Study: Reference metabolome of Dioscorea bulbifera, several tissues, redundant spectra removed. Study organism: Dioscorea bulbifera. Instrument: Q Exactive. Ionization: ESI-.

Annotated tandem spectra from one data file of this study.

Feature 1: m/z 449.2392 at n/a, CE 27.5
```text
"59.0125","5"
"71.0125","3"
"89.0232","3"
"93.0333","3"
"101.0232","4"
"173.0447","11" "C7H9O5-"
"183.1383","11" "C11H19O2-"
"195.1384","10" "C12H19O2-"
"213.1490","100" "C12H21O3-"
"214.1525","8"
"253.0926","21" "C9H17O8-"
```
Ion formula C21H37O10-; adduct and structure open. Confidence 0.93.

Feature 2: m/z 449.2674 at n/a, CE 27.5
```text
"78.9578","5"
"110.9841","4"
"185.0213","3"
"281.2485","100" "C18H33O2-"
"282.2520","12"
"449.2671","5" "precursor"
```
C22H42O7P-; most likely C22H43O7P as [M-H]-. No structure assigned. Class: Glycerophospholipids. Confidence 0.99.
Candidates for C22H43O7P [M-H]-, with the chance of each: 0.47 CCCCCCCCC=CCCCCCCCC(=O)OCC(O)COP(=O)(O)OC; 0.17 CCCCCCCCC=CCCCCCCCC(=O)OC(CO)COP(=O)(O)OC; 0.04 (2-methoxy-3-phosphonooxypropyl) (Z)-octadec-9-enoate, CCCCCCCCC=CCCCCCCCC(=O)OCC(COP(=O)(O)O)OC; 0.32 something else

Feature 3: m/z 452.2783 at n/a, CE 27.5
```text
"78.9578","20"
"140.0110","5" "C2H7NO4P-"
"196.0375","10" "C5H11NO5P-"
"255.2327","100" "C16H31O2-"
"256.2363","10"
"452.2782","23" "precursor"
```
lysophosphatidylethanolamine; LPE 16:0; C21H44NO7P; [M-H]-.

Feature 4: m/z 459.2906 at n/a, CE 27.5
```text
"107.0491","29"
"163.1121","100" "C11H15O-"
"164.1153","5"
"283.1703","26" "C19H23O2-"
"295.1700","15" "C20H23O2-"
"459.2905","75" "precursor"
```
C31H39O3-; most likely C31H40O3 as [M-H]-. No structure assigned. Class: Benzene and substituted derivatives. Confidence 1.00.
Candidates for C31H40O3 [M-H]-, with the chance of each: 0.48 Cc1cc(Cc2cc(C)cc(C(C)(C)C)c2O)c(O)c(Cc2cc(C)cc(C(C)(C)C)c2O)c1; 0.05 CCCCc1cc(C)cc(Cc2cc(C)cc(Cc3cc(C)cc(CCCC)c3O)c2O)c1O; 0.47 something else

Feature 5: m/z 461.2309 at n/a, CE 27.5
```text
"59.0125","10"
"78.9578","34"
"110.9842","24" "CH4O4P-"
"167.0107","27" "C4H8O5P-"
"185.0212","6" "C4H10O6P-"
"195.1384","15" "C12H19O2-"
"223.1336","9" "C13H19O3-"
"241.0129","12"
"245.0090","5"
"270.0175","9"
"271.0242","8"
"275.2008","5" "C18H27O2-"
"285.0406","6"
"293.2123","100" "C18H29O3-"
"294.2157","10"
"298.0120","5"
"299.0196","12"
"461.2313","50" "precursor"
```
Ion formula C22H38O8P-; adduct and structure open. Class: Glycerophospholipids. Confidence 0.95.

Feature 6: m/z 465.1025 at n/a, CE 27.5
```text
"57.0331","9"
"59.0124","9"
"123.0441","9" "C7H7O2-"
"125.0234","100" "C6H5O3-"
"149.0235","12" "C8H5O3-"
"151.0027","30"
"153.0183","30" "C7H5O4-"
"173.0450","7"
"175.0394","11" "C10H7O3-"
"177.0186","18" "C9H5O4-"
"178.9979","21"
"181.0134","10" "C8H5O5-"
"191.0553","11"
"275.0557","21" "C14H11O6-"
"285.0405","56" "C15H9O6-"
"303.0512","79" "C15H11O7-"
"303.0861","6" "C16H15O6-"
"304.0544","8"
```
[M-H]-, C21H22O12, O=C1c2c(O)cc(OC3OC(CO)C(O)C(O)C3O)cc2OC(c2ccc(O)c(O)c2)C1O, Taxifolin 7-glucoside [level 2] Isomers are not excluded. Compound class: Phenylpropanoids and polyketides / Flavonoids.

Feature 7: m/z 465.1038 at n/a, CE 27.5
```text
"57.0332","8"
"59.0126","9"
"123.0441","8" "C7H7O2-"
"125.0233","90"
"149.0235","9" "C8H5O3-"
"151.0027","26"
"153.0184","20" "C7H5O4-"
"163.0029","7"
"175.0390","15" "C10H7O3-"
"177.0185","25" "C9H5O4-"
"178.9979","16"
"199.0396","9" "C12H7O3-"
"217.0501","8" "C12H9O4-"
"275.0562","8" "C14H11O6-"
"285.0404","100" "C15H9O6-"
"286.0428","8"
"303.0509","93" "C15H11O7-"
"304.0533","9"
```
Putatively Taxifolin 7-glucoside (C21H22O12, [M-H]-): O=C1c2c(O)cc(OC3OC(CO)C(O)C(O)C3O)cc2OC(c2ccc(O)c(O)c2)C1O Regioisomers cannot be ruled out by MS2.

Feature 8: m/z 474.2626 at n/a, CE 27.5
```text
"78.9578","14"
"214.0482","3"
"277.2171","100" "C18H29O2-"
"278.2206","12"
"474.2624","11" "precursor"
```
Level 3: LPE 18:3 | C23H42NO7P | [M-H]-.

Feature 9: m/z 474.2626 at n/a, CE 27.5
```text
"78.9578","95"
"96.9684","6"
"140.0109","7" "C2H7NO4P-"
"152.9948","13" "C3H6O5P-"
"171.0055","13" "C3H8O6P-"
"196.0374","14" "C5H11NO5P-"
"214.0487","3"
"277.2172","100" "C18H29O2-"
"278.2206","12"
"474.2625","61" "precursor"
```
lysophosphatidylethanolamine; LPE 18:3; C23H42NO7P; [M-H]-.

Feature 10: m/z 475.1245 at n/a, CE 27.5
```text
"59.0125","37"
"71.0126","14"
"73.0282","8"
"89.0231","5"
"93.0333","7"
"101.0234","11" "C4H5O3-"
"113.0234","7" "C5H5O3-"
"119.0492","35" "C8H7O-"
"125.0235","13" "C6H5O3-"
"151.0029","11"
"165.0185","8" "C8H5O4-"
"193.0137","23" "C9H5O5-"
"253.1445","6"
"271.0609","10" "C15H11O5-"
"313.0718","100" "C17H13O6-"
"314.0753","11"
"343.0821","28" "C18H15O7-"
"475.1256","6" "precursor"
```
C23H23O11-; most likely C23H24O11 as [M-H]-. No structure assigned. Class: Flavonoids. Confidence 0.95.

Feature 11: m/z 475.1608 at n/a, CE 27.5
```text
"59.0125","9"
"228.0788","5"
"240.0425","8"
"241.0502","11" "C14H9O4-"
"255.0661","18" "C15H11O4-"
"256.0733","10"
"271.0975","100" "C16H15O4-"
"272.1009","10"
```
C24H27O10-; most likely C24H28O10 as [M-H]-. No structure assigned. Confidence 0.97.

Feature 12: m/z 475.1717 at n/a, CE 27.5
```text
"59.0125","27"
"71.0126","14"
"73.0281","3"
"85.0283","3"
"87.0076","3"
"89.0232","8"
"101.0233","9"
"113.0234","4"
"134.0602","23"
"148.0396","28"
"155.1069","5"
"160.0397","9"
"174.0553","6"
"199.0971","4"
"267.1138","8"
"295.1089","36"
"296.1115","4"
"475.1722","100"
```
No confident match or formula.

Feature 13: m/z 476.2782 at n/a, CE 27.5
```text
"78.9578","9"
"279.2328","100" "C18H31O2-"
"280.2362","10"
"476.2783","9" "precursor"
```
lysophosphatidylethanolamine; LPE 18:2; C23H44NO7P; [M-H]-.

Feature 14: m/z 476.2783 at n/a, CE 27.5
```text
"78.9578","32"
"140.0108","6" "C2H7NO4P-"
"196.0374","13" "C5H11NO5P-"
"279.2328","100" "C18H31O2-"
"280.2363","13"
"476.2780","29" "precursor"
```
LPE 18:2, C23H44NO7P, [M-H]-; lysophosphatidylethanolamine by its class-specific fragments.

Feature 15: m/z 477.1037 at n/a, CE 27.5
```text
"243.0299","4" "C13H7O5-"
"271.0248","47"
"272.0285","4"
"299.0197","100"
"300.0249","15"
"314.0433","20" "C16H10O7-•"
"315.0490","5"
"477.1038","89" "precursor"
```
Isorhamnetin-3-O-glucoside, COc1cc(-c2oc3cc(O)cc(O)c3c(=O)c2OC2OC(CO)C(O)C(O)C2O)ccc1O or a close isomer (C22H22O12, [M-H]-). Class: Flavonoids. Confidence 0.93.
Candidates for C22H22O12 [M-H]-, with the chance of each: 0.21 Tamarixin, COc1ccc(-c2oc3cc(O)cc(O)c3c(=O)c2OC2OC(CO)C(O)C(O)C2O)cc1O; 0.09 Isorhamnetin-3-O-glucoside, COc1cc(-c2oc3cc(O)cc(O)c3c(=O)c2OC2OC(CO)C(O)C(O)C2O)ccc1O; 0.70 something else

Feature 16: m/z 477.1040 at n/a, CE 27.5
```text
"151.0029","3"
"199.0394","5" "C12H7O3-"
"215.0345","4" "C12H7O4-"
"227.0345","4" "C13H7O4-"
"242.0218","11"
"243.0296","45" "C13H7O5-"
"244.0331","4"
"257.0454","12" "C14H9O5-"
"270.0170","13"
"271.0247","45"
"272.0284","4"
"285.0405","23" "C15H9O6-"
"286.0474","9" "C15H10O6-•"
"299.0197","9"
"300.0269","5" "C15H8O7-•"
"314.0432","47" "C16H10O7-•"
"315.0496","11" "C16H11O7-"
"477.1038","100" "precursor"
```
Neutral formula C22H22O12 ([M-H]-); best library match Isorhamnetin-3-O-glucoside, SMILES COc1cc(-c2oc3cc(O)cc(O)c3c(=O)c2OC2OC(CO)C(O)C(O)C2O)ccc1O. Stereochemistry is not determined. Belongs to Flavonoids.

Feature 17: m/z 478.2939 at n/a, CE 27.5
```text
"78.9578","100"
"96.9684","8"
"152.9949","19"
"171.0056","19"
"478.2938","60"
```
Not annotated.

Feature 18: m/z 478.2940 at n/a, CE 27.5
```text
"78.9578","7"
"281.2485","100" "C18H33O2-"
"282.2521","12"
"478.2941","9" "precursor"
```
[M-H]- of LPE 18:1, C23H46NO7P (rule-based lipid annotation).

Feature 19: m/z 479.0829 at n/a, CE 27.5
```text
"109.9999","6"
"139.0028","7"
"151.0028","9"
"152.0108","6" "C7H4O4-•"
"155.1068","14"
"178.9979","7"
"199.0970","10"
"227.0346","6" "C13H7O4-"
"243.0292","10" "C13H7O5-"
"270.0168","6"
"271.0247","32"
"272.0306","7"
"287.0197","17"
"288.0266","9" "C14H8O7-•"
"299.0196","20"
"316.0221","53" "C15H8O8-•"
"317.0297","36" "C15H9O8-"
"479.0829","100" "precursor"
```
C21H20O13, [M-H]-: Myricetin-3-O-galactoside or an isomer (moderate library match). O=c1c(OC2OC(CO)C(O)C(O)C2O)c(-c2cc(O)c(O)c(O)c2)oc2cc(O)cc(O)c12 The isomer Quercetagitrin (O=c1c(O)c(-c2ccc(O)c(O)c2)oc2cc(OC3OC(CO)C(O)C(O)C3O)c(O)c(O)c12) fits about as well.

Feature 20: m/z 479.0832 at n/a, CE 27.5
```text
"137.0236","8" "C7H5O3-"
"151.0029","8"
"151.0391","12"
"155.1069","10"
"164.0109","6"
"178.9980","9"
"199.0968","6"
"214.0267","9"
"242.0220","8"
"259.0248","8" "C13H7O6-"
"270.0168","6"
"271.0248","49"
"285.0768","9"
"287.0198","27"
"316.0222","100" "C15H8O8-•"
"317.0285","22"
"317.1011","23"
"479.0830","83" "precursor"
```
[M-H]- of C21H20O13. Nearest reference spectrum Myricetin-3-O-galactoside, O=c1c(OC2OC(CO)C(O)C(O)C2O)c(-c2cc(O)c(O)c(O)c2)oc2cc(O)cc(O)c12; the fit is partial, so an isomer is as likely. Belongs to Phenylpropanoids and polyketides > Flavonoids.

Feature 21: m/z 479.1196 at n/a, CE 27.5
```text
"107.0128","7"
"124.0157","9"
"125.0234","37" "C6H5O3-"
"151.0028","24"
"152.0106","16" "C7H4O4-•"
"153.0185","10" "C7H5O4-"
"155.1069","7" "C9H15O2-"
"178.9979","23"
"230.0579","12" "C13H10O4-•"
"245.0819","8" "C14H13O4-"
"274.0487","10"
"289.0719","100" "C15H13O6-"
"290.0757","10"
"313.0719","23" "C17H13O6-"
"317.0666","31" "C16H13O7-"
"331.0824","11" "C17H15O7-"
"451.1247","24" "C21H23O11- (CO lost)"
"479.1190","8" "precursor"
```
C22H23O12-; most likely C22H24O12 as [M-H]-. No structure assigned. Class: Flavonoids. Confidence 0.99.

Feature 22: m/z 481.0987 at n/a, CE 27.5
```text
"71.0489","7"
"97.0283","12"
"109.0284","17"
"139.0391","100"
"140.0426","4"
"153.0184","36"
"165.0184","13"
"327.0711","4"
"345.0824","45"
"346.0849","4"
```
No confident match or formula.

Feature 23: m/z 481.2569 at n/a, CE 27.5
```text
"78.9578","36"
"152.9949","51" "C3H6O5P-"
"171.0056","15" "C3H8O6P-"
"245.0429","100" "C6H14O8P-"
"246.0470","4"
"253.2171","60" "C16H29O2-"
"254.2207","6"
"481.2572","37" "precursor"
```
lysophosphatidylglycerol; LPG 16:1; C22H43O9P; [M-H]-.

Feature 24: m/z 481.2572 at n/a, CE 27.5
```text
"78.9577","68"
"96.9685","5"
"152.9949","97" "C3H6O5P-"
"171.0058","16" "C3H8O6P-"
"227.0323","11" "C6H12O7P-"
"245.0428","76" "C6H14O8P-"
"253.2170","54" "C16H29O2-"
"254.2207","5"
"481.2572","100" "precursor"
```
Lipid: LPG 16:1 (C22H43O9P, [M-H]-).

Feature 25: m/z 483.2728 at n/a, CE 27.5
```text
"78.9577","9"
"152.9949","15" "C3H6O5P-"
"227.0320","4"
"255.2327","100" "C16H31O2-"
"256.2362","10"
"483.2728","27" "precursor"
```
Lipid: LPG 16:0 (C22H45O9P, [M-H]-). Branching and the place of the chain on the backbone are not determined.

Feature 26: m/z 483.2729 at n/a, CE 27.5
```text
"78.9578","18"
"152.9949","31" "C3H6O5P-"
"227.0321","5" "C6H12O7P-"
"255.2327","100" "C16H31O2-"
"256.2362","10"
"483.2728","51" "precursor"
```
Fragments are those of a lysophosphatidylglycerol. Mass fits LPG 16:0, C22H45O9P, as [M-H]-.

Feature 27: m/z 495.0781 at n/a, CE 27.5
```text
"59.0125","10"
"139.0030","13"
"151.0030","14"
"155.1069","15"
"165.9899","12"
"178.9977","17"
"215.0342","10" "C12H7O4-"
"231.0295","9" "C12H7O5-"
"243.0297","10" "C13H7O5-"
"257.0088","21"
"261.0038","13"
"287.0201","36"
"288.0264","10" "C14H8O7-•"
"315.0149","59"
"332.0173","71" "C15H8O9-•"
"333.0243","26" "C15H9O9-"
"477.0678","32" "C21H17O13- (H2O lost)"
"495.0779","100" "precursor"
```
C21H19O14-; most likely C21H20O14 as [M-H]-. No structure assigned. Class: Flavonoids. Confidence 0.97.

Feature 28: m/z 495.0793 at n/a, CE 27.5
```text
"109.0284","11"
"139.0029","9"
"151.0028","14"
"155.1066","11"
"178.9977","25"
"187.0393","10" "C11H7O3-"
"232.0371","11" "C12H8O5-•"
"233.0449","12" "C12H9O5-"
"243.0295","10" "C13H7O5-"
"271.0247","19"
"287.0197","31"
"289.0351","9" "C14H9O7-"
"315.0146","100"
"316.0180","10"
"332.0167","11" "C15H8O9-•"
"333.0251","9" "C15H9O9-"
"395.0987","14" "C18H19O10- (C3O4 lost)"
"495.0781","69" "precursor"
```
C21H19O14-; most likely C21H20O14 as [M-H]-. No structure assigned. Confidence 0.97.

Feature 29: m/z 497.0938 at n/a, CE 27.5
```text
"59.0126","34"
"71.0126","42"
"85.0280","23"
"107.0128","26"
"125.0233","30"
"151.0027","55"
"153.0184","44" "C7H5O4-"
"178.9977","42"
"255.0295","36"
"271.0253","42"
"273.0407","32" "C14H9O6-"
"289.0358","30" "C14H9O7-"
"299.0199","34"
"301.0352","25" "C15H9O7-"
"317.0299","54" "C15H9O8-"
"447.0943","30"
"463.0891","38"
"497.0940","100" "precursor"
```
C21H21O14-; most likely C21H22O14 as [M-H]-. No structure assigned. Confidence 0.94.
